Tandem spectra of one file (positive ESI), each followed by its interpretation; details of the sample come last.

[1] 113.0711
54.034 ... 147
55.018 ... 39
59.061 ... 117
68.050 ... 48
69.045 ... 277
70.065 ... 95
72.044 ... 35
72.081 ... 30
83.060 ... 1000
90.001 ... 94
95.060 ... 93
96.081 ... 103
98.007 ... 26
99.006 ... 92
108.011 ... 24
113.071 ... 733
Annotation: The ion is C5H9N2O+. Eluted at 510 s.
Peaks:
- 113.071: C5H9N2O+ (precursor)
- 95.060: C5H7N2+ loss of H2O
- 83.060: C4H7N2+ loss of CH2O
- 70.065: C4H8N+ loss of HNCO
- 69.045: C3H5N2+ loss of C2H4O
- 68.050: C4H6N+ loss of CH3NO
- 59.061: C2H7N2+ loss of C3H2O
- 54.034: C3H4N+ loss of C2H5NO

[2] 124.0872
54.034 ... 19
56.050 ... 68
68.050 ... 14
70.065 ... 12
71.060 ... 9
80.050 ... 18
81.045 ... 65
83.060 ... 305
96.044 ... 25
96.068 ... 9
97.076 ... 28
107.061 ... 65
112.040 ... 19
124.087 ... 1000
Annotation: The ion is C6H10N3+. Eluted at 509 s.
Peaks:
- 124.087: C6H10N3+ (precursor)
- 107.061: C6H7N2+ loss of NH3
- 97.076: C5H9N2+ loss of HCN
- 83.060: C4H7N2+ loss of C2H3N
- 81.045: C4H5N2+ loss of C2H5N
- 80.050: C5H6N+ loss of CH4N2
- 68.050: C4H6N+ loss of C2H4N2
- 56.050: C3H6N+ loss of C3H4N2
- 54.034: C3H4N+ loss of C3H6N2

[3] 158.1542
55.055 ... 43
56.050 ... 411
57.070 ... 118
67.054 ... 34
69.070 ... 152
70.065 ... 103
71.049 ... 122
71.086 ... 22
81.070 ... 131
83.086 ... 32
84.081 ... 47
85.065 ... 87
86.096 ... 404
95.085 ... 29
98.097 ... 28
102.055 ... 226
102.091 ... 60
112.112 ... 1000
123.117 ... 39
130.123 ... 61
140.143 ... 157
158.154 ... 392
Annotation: The ion is C9H20NO+. Eluted at 510 s.
Peaks:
- 158.154: C9H20NO+ (precursor)
- 140.143: C9H18N+ loss of H2O
- 130.123: C7H16NO+ loss of C2H4
- 112.112: C7H14N+ loss of C2H6O
- 102.091: C5H12NO+ loss of C4H8
- 86.096: C5H12N+ loss of C4H8O
- 85.065: C5H9O+ loss of C4H11N
- 84.081: C5H10N+ loss of C4H10O
- 81.070: C6H9+ loss of C3H11NO
- 71.049: C4H7O+ loss of C5H13N
- 70.065: C4H8N+ loss of C5H12O
- 69.070: C5H9+ loss of C4H11NO
- 57.070: C4H9+
- 56.050: C3H6N+
- 55.055: C4H7+

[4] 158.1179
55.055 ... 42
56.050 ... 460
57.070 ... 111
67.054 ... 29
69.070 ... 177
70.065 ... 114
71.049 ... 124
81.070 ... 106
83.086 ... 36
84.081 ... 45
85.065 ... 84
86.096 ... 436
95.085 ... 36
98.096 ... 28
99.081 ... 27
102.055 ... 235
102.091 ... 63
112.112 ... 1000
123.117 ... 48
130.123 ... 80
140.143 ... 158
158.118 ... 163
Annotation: Likely formula C8H15NO2 ([M+H]+, ion C8H16NO2+). Eluted at 509 s.
Peaks:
- 158.118: C8H16NO2+ (precursor)
- 130.123: C7H16NO+ loss of CO
- 112.112: C7H14N+ loss of CH2O2
- 102.091: C5H12NO+ loss of C3H4O
- 102.055: C4H8NO2+ loss of C4H8
- 86.096: C5H12N+ loss of C3H4O2
- 85.065: C5H9O+ loss of C3H7NO
- 84.081: C5H10N+ loss of C3H6O2
- 81.070: C6H9+ loss of C2H7NO2
- 71.049: C4H7O+ loss of C4H9NO
- 70.065: C4H8N+ loss of C4H8O2
- 69.070: C5H9+ loss of C3H7NO2
- 57.070: C4H9+
- 56.050: C3H6N+
- 55.055: C4H7+

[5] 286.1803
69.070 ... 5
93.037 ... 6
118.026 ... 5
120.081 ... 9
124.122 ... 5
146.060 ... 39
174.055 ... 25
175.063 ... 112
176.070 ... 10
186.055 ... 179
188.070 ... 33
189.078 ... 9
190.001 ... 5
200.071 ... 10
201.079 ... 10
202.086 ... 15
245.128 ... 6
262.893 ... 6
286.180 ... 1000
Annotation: Likely formula C18H23NO2 ([M+H]+, ion C18H24NO2+). Likely class: Quinolines and derivatives. Eluted at 507 s.
Peaks:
- 286.180: C18H24NO2+ (precursor)
- 202.086: C12H12NO2+ loss of C6H12
- 200.071: C12H10NO2+ loss of C6H14
- 188.070: C11H10NO2+ loss of C7H14
- 186.055: C11H8NO2+
- 176.070: C10H10NO2+
- 175.063: C10H9NO2+•
- 174.055: C10H8NO2+
- 146.060: C9H8NO+
- 120.081: C8H10N+
Structure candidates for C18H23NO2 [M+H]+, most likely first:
- 1-hydroxy-2-(non-1-en-1-yl)quinolin-4-one, CCCCCCCC=Cc1cc(=O)c2ccccc2n1O: 30%
- CCCCCCCC=Cc1[nH]c2ccccc2c(=O)c1O (in silico): 12%
- none of these: 58%

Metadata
Species: Pseudomonas aeruginosa
Instrument: Q Exactive
Health: cystic fibrosis clinical isolate
Material: culture
Medium: Lysogeny Broth (LB)
Extract: methanol
Strain: isolate VVP3
Dataset: P aeruginosa specialized metabolome
Keywords: cystic fibrosis, pseudomonas
MassIVE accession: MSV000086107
